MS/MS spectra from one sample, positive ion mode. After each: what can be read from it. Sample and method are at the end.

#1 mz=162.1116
162.1121 100 C7H16NO3+ (precursor)
102.0921 62 C5H12NO+
103.0386 61 C4H7O3+
85.0296 37
98.0610 17
103.0949 6
84.0449 5 C4H6NO+
Annotation?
Ion formula C7H16NO3+; adduct and structure open. (p = 1.00). RT 0.3 min.

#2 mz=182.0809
91.0546 100 C7H7+ benzyl/tropylium
136.0750 76 C8H10NO+ tyrosine immonium
119.0490 70 C8H7O+
123.0437 48 C7H7O2+
95.0494 46 C6H7O+ from *c1ccc(O)cc1
107.0492 20 C7H7O+ hydroxybenzyl
105.0445 14
118.0642 9 C8H8N+
147.0433 8 C9H7O2+
92.0581 6
137.0779 6
109.0647 5 C7H9O+ from *Cc1ccc(O)cc1
120.0530 5
124.0465 4
96.0527 4
77.0393 3 C6H5+ phenyl
137.1068 3
103.0544 3 C8H7+
165.0542 2 C9H9O3+
117.0567 2
108.0539 1
65.0404 1
Annotation?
C9H11NO3, seen as [M+H]+. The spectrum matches Tyrosine, c1cc(O)ccc1CC(N)C(=O)O (MSI level 2). (Organic acids and derivatives / Carboxylic acids and derivatives). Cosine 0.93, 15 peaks. RT 0.4 min.

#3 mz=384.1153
252.0721 100 C9H10N5O4+ from *n1cnc2c(NC(CC(=O)O)C(=O)O)ncnc21
162.0768 19
136.0620 13 C5H6N5+ protonated adenine
234.0609 13
188.0553 13
206.0664 12
192.0517 12 C7H6N5O2+
253.0752 10
384.1152 3 C14H18N5O8+ (precursor)
163.0810 3
189.0583 2
193.0535 2
220.1182 2
148.0615 2 C6H6N5+
254.0780 1
137.0611 1
207.0700 1
What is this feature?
Neutral formula C14H17N5O8 ([M+H]+); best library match S-N6-succinyladenosine, SMILES O=C(O)CC(Nc1ncnc2c1ncn2C1OC(CO)C(O)C1O)C(=O)O. (Nucleosides, nucleotides, and analogues > Purine nucleosides). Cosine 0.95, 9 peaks. RT 0.6 min.

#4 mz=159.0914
130.0648 100 C9H8N+
117.0569 98 C8H7N+•
132.0796 94 C9H10N+
115.0536 49 C9H7+
142.0629 26
159.0909 16 C10H11N2+ (precursor)
116.0519 15
140.0480 15
143.0726 13 C10H9N+•
133.0837 12
131.0724 12 C9H9N+•
118.0635 11
105.0691 10 C8H9+
103.0543 8 C8H7+
157.0739 5
89.0390 5 C7H5+
90.0465 5
144.0756 3
132.0463 3
Identity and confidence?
Likely formula C10H10N2 ([M+H]+, ion C10H11N2+). Likely class: Indoles and derivatives. (p = 0.94). RT 0.9 min.
Chance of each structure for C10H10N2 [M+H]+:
1,2,3,4-tetrahydropyrrolo[2,3-b]indole, c1ccc2c3c([nH]c2c1)NCC3 0.39
3-(aziridin-2-yl)-1H-indole, c1ccc2c(C3CN3)c[nH]c2c1 0.10
2-(1H-indol-3-yl)ethanimine, N=CCc1c[nH]c2ccccc12 0.06
something else 0.45

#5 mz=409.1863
188.0698 100 C11H10NO2+
146.0599 22 C9H8NO+
205.0966 20 C11H13N2O2+
189.0729 12
159.0914 6 C10H11N2+
144.0804 4 C10H10N+
206.1001 3
147.0626 2
132.0811 2
170.0589 1
190.0747 1
118.0648 1
Identity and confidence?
Ion formula C22H25N4O4+; adduct and structure open. Likely class: Indoles and derivatives. (p = 0.99). RT 0.9 min.
Chance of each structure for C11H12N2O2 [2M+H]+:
Tryptophan, NC(Cc1c[nH]c2ccccc12)C(=O)O 0.30
something else 0.70

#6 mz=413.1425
136.0609 100
162.0415 52 C6H4N5O+
281.0999 25
163.0420 6
282.0972 5
Which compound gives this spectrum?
[M+H]+ of N6-Threonylcarbamoyladenosine (C15H20N6O8); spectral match. CC(O)C(NC(=O)Nc1ncnc2c1ncn2C1OC(CO)C(O)C1O)C(=O)O. Class: Nucleosides, nucleotides, and analogues > Purine nucleosides. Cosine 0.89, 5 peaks. RT 2.5 min.

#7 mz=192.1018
192.1014 100 C11H14NO2+ (precursor)
150.0908 49 C9H12NO+
134.0597 30 C8H8NO+
149.0840 24 C9H11NO+•
108.0805 16 C7H10N+
107.0729 12 C7H9N+•
138.0650 7
151.0921 5
135.0448 5 C8H7O2+
174.0907 4 C11H12NO+
181.0733 4
106.0644 4 C7H8N+
132.0806 3 C9H10N+
135.0639 3
107.0496 3 C7H7O+
110.0698 2
150.0362 1
What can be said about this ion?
Ion formula C11H14NO2+; adduct and structure open. Likely class: Pyridines and derivatives. (p = 1.00). RT 2.7 min.

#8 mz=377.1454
243.0867 100
377.1452 38 C17H21N4O6+ (precursor)
244.0907 25
172.0848 23
216.0793 9 C16H10N+
359.1356 8
217.0792 7
200.0821 7 C11H10N3O+
110.0705 6
99.0434 5 C5H7O2+
Identity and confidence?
Level 3: C17H20N4O6 | [M+H]+ | Riboflavin or isomer | Cc1cc2nc3c(=O)[nH]c(=O)nc-3n(CC(O)C(O)C(O)CO)c2cc1C. Class: Organoheterocyclic compounds > Pteridines and derivatives. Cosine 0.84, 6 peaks. RT 3.3 min.

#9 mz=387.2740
205.1303 100 C10H18N2NaO+
178.1210 18
206.1324 12
223.1411 3
196.1278 3
203.1146 3
206.0922 2
Annotation?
Ion formula C20H36N4NaO2+; adduct and structure open. (p = 0.98). RT 4.2 min.

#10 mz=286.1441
201.0537 100 C12H9O3+ from *C(=O)C=CC=Cc1ccc2c(c1)OCO2
286.1440 22 C17H20NO3+ (precursor)
135.0446 22 C8H7O2+
115.0536 18 C9H7+
171.0427 17 C11H7O2+
143.0473 15
173.0577 14
202.0590 13
136.0489 6
172.0476 5
Best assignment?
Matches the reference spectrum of Piperine. Formula C17H19NO3, ion [M+H]+, structure O=C(C=CC=Cc1ccc2c(c1)OCO2)N1CCCCC1. Compound class: Alkaloids and derivatives. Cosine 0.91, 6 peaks. RT 6.0 min.

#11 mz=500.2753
337.2740 100 C21H37O3+
457.2318 38 C21H39NaO7P+
164.0072 37 C2H8NNaO4P+
120.9661 34
473.1969 33
338.2747 28
458.2411 12
474.2006 10
500.2756 9 C23H44NNaO7P+ (precursor)
81.0702 8 C6H9+
359.2535 8 C21H36NaO3+
195.0033 8 C3H9NaO6P+
353.1641 6
459.2350 6
137.1318 6 C10H17+
123.1176 5 C9H15+
Identity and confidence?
Lipid LPE 18:2 (C23H44NO7P, [M+Na]+); chains and positions are not fixed. (p = 0.91). RT 6.7 min.

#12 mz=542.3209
483.2491 100 C23H41NaO7P+
104.1067 40 C5H14NO+
484.2509 31
184.0734 20
337.2729 18
542.3226 17 C26H50NNaO7P+ (precursor)
146.9812 14 C2H5NaO4P+
502.3287 10
473.1976 8
240.1009 6 C15H14NO2+
485.2579 5
337.2065 5
503.3303 4
86.0973 4
539.8117 4
338.2769 3
439.2275 3
164.9929 3
105.1124 3
510.2787 2
539.3055 2
107.0866 2
What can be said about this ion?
Likely formula C26H50NO7P ([M+Na]+, ion C26H50NNaO7P+). Likely class: Glycerophospholipids. (p = 0.98). RT 6.8 min.

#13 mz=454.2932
313.2738 100 C19H37O3+
314.2778 21
282.2780 16 C18H36NO+
283.2810 5
173.0188 5
155.0109 4 C3H8O5P+
239.2393 4
315.2801 4
216.0611 3
98.9821 2
What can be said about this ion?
LPE 16:0, C21H44NO7P, [M+H]+; lysophosphatidylethanolamine by its class-specific fragments. RT 7.0 min.

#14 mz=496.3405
184.0725 100 C5H15NO4P+
104.1074 22 C5H14NO+
496.3394 20 C24H51NO7P+ (precursor)
236.1487 18
313.2742 11 C19H37O3+
185.0754 8
124.9976 7
86.0965 3
478.3235 3
Identity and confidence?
Level 3: LPC 16:0 | C24H50NO7P | [M+H]+. The spectrum gives chain length, not branching or attachment site. RT 7.0 min.

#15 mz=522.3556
184.0731 100 C5H15NO4P+
104.1075 14 C5H14NO+
522.3502 14 C26H53NO7P+ (precursor)
185.0775 6
504.3519 5
337.2007 5
125.0010 4
86.0978 4
258.1123 4
339.2916 3
What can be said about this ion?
[M+H]+ of LPC 18:1, C26H52NO7P (rule-based lipid annotation). RT 7.2 min.

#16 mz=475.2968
307.1095 100 C16H20O4P+
363.1712 91 C20H28O4P+
251.0459 85 C12H12O4P+
364.1752 23
308.1121 21
252.0482 12
419.2368 7
365.1782 3
269.0540 2
381.1857 2
420.2468 2
Which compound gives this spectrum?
Likely formula C28H43O4P ([M+H]+, ion C28H44O4P+). Likely class: Organic phosphoric acids and derivatives. (p = 0.90). RT 8.4 min.
Chance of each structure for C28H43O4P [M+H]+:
bis(2,4-ditert-butylphenyl) hydrogen phosphate, CC(C)(C)c1ccc(OP(=O)(O)Oc2ccc(C(C)(C)C)cc2C(C)(C)C)c(C(C)(C)C)c1 0.30
bis(2,6-ditert-butylphenyl) hydrogen phosphate, CC(C)(C)c1cccc(C(C)(C)C)c1OP(=O)(O)Oc1c(C(C)(C)C)cccc1C(C)(C)C 0.07
CC(C)(C)CC(C)(C)c1ccc(OP(=O)(O)Oc2ccc(C(C)(C)CC(C)(C)C)cc2)cc1 0.04
bis(3,5-ditert-butylphenyl) hydrogen phosphate, CC(C)(C)c1cc(OP(=O)(O)Oc2cc(C(C)(C)C)cc(C(C)(C)C)c2)cc(C(C)(C)C)c1 0.03
something else 0.56

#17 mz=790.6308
664.6232 100 C42H82NO4+
665.6276 52
184.0708 19
298.2726 14 C18H36NO2+
666.6334 12
646.6113 7 C42H80NO3+
280.2643 6 C18H34NO+
262.2604 4
491.3712 4
647.4952 3
647.6152 3
662.6129 3
Identity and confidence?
Ion formula C44H89NO8P+; adduct and structure open. (p = 0.97). RT 8.7 min.

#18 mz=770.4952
629.4773 100 C39H65O6+
630.4812 50
293.2110 35 C18H29O3+
631.4832 17
294.2130 13
275.1992 6 C18H27O2+
99.0811 6 C6H11O+
367.2522 5
195.0028 5
770.4959 5 C41H73NO10P+ (precursor)
Annotation?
Likely formula C41H72NO10P ([M+H]+, ion C41H73NO10P+). Likely class: Glycerophospholipids. (p = 0.91). RT 8.8 min.
Chance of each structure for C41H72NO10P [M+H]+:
CCCCCC1OC1CC=CCCCCCCCC(=O)OCC(COP(=O)(O)OCCN)OC(=O)CCCCCCCCc1oc(CCC)c(C)c1C 0.08
CCCCCC=CCC1OC1CCCCCCCC(=O)OCC(COP(=O)(O)OCCN)OC(=O)CCCCCCCCc1oc(CCC)c(C)c1C 0.06
CCCCCC=CCC1OC1CCCCCCCC(=O)OC(COC(=O)CCCCCCCCc1oc(CCC)c(C)c1C)COP(=O)(O)OCCN 0.04
CCCCCC1OC1CC=CCCCCCCCC(=O)OC(COC(=O)CCCCCCCCc1oc(CCC)c(C)c1C)COP(=O)(O)OCCN 0.04
something else 0.78

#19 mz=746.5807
566.5160 100 C35H68NO4+
294.2789 67 C19H36NO+
548.5073 57
277.2525 51 C19H33O+
276.2679 50 C19H34N+
272.2588 48 C16H34NO2+
567.5179 40
259.2423 40 C19H31+
530.4942 26
549.5085 25
282.2786 23 C18H36NO+
184.0733 19 C9H12O4+•
295.2746 15
743.5471 14
205.1961 12
273.2598 11
247.2429 11 C18H31+
605.4681 10
312.2874 10 C19H38NO2+
93.0713 9
283.2825 9
568.5148 8
Annotation?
Likely formula C41H79NO10 ([M+H]+, ion C41H80NO10+). Likely class: Sphingolipids. (p = 0.97). RT 9.3 min.

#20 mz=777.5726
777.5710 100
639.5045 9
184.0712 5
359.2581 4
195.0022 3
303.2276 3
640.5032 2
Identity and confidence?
Unknown. RT 9.4 min.

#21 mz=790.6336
664.6231 100 C42H82NO4+
665.6281 50
184.0726 36 C5H15NO4P+
298.2728 16 C18H36NO2+
280.2634 12 C18H34NO+
666.6312 12
646.6188 5
788.6218 4
605.4791 4
262.2494 3
647.6119 3
384.3805 3
245.2251 3
263.2408 2
185.0786 2
281.2656 2
788.5369 2
667.6351 2
Best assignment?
Ion formula C44H89NO8P+; adduct and structure open. (p = 0.97). RT 9.4 min.

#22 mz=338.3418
338.3415 100 C22H44NO+ (precursor)
135.1162 93 C10H15+
97.1012 82 C7H13+
83.0861 74 C6H11+
114.0911 69 C6H12NO+
149.1321 67 C11H17+
121.1007 66 C9H13+
100.0757 57 C5H10NO+
95.0858 52 C7H11+
107.0856 50 C8H11+
111.0800 49 C7H11O+
139.1115 44 C9H15O+
109.1010 43 C8H13+
128.1068 42 C7H14NO+
303.3039 42 C22H39+
125.0961 42 C8H13O+
321.3154 41 C22H41O+
97.0651 36 C6H9O+
93.0700 36 C7H9+
111.1163 36 C8H15+
163.1475 34 C12H19+
142.1219 33 C8H16NO+
Which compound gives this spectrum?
Ion formula C22H44NO+; adduct and structure open. Likely class: Fatty Acyls. (p = 1.00). RT 9.7 min.

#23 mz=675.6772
338.3418 100 C22H44NO+
339.3452 25
321.3154 24 C22H41O+
303.3045 14 C22H39+
322.3178 6
111.1165 5 C8H15+
135.1163 5 C10H15+
97.1014 5 C7H13+
128.1066 5 C7H14NO+
114.0908 4 C6H12NO+
149.1317 4 C11H17+
142.1223 4 C8H16NO+
156.1384 4 C9H18NO+
226.2163 3
139.1118 3
109.1012 3
198.1856 3
121.1012 3
184.1691 3
240.2319 3
254.2470 3
304.3074 3
Annotation?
Ion formula C44H87N2O2+; adduct and structure open. Likely class: Fatty Acyls. (p = 1.00). RT 9.8 min.

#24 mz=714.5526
276.2682 100 C19H34N+
516.4775 43 C34H62NO2+
262.2527 41 C18H32N+
534.4888 27 C34H64NO3+
277.2710 21
258.2425 19 C15H32NO2+
259.2426 16 C19H31+
517.4809 16
696.5414 15 C40H74NO8+
354.3002 15 C21H40NO3+
294.2790 13 C19H36NO+
535.4921 10
518.4906 10 C34H64NO2+
263.2552 8
272.2587 7 C16H34NO2+
697.5466 7
368.3154 6 C22H42NO3+
245.2261 6 C18H29+
324.2900 6 C20H38NO2+
504.4775 5 C33H62NO2+
336.2888 5 C21H38NO2+
247.2420 5 C18H31+
Which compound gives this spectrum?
Likely formula C40H75NO9 ([M+H]+, ion C40H76NO9+). Likely class: Sphingolipids. (p = 0.98). RT 9.9 min.

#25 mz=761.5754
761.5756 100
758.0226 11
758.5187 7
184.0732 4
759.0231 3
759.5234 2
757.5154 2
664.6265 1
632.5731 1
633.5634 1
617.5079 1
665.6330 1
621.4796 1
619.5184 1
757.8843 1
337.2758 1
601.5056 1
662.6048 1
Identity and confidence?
Unassigned. RT 10.0 min.

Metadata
Source given for the study: food metagenome
MS platform: maXis
Sample metadata: material: food; method: C18 reverse phase, positive ESI, maXis Impact HD
Dataset: GFOP - Food - Plate1-26;28
Keywords: Food, Global FoodOmics, GFOP, Beverage
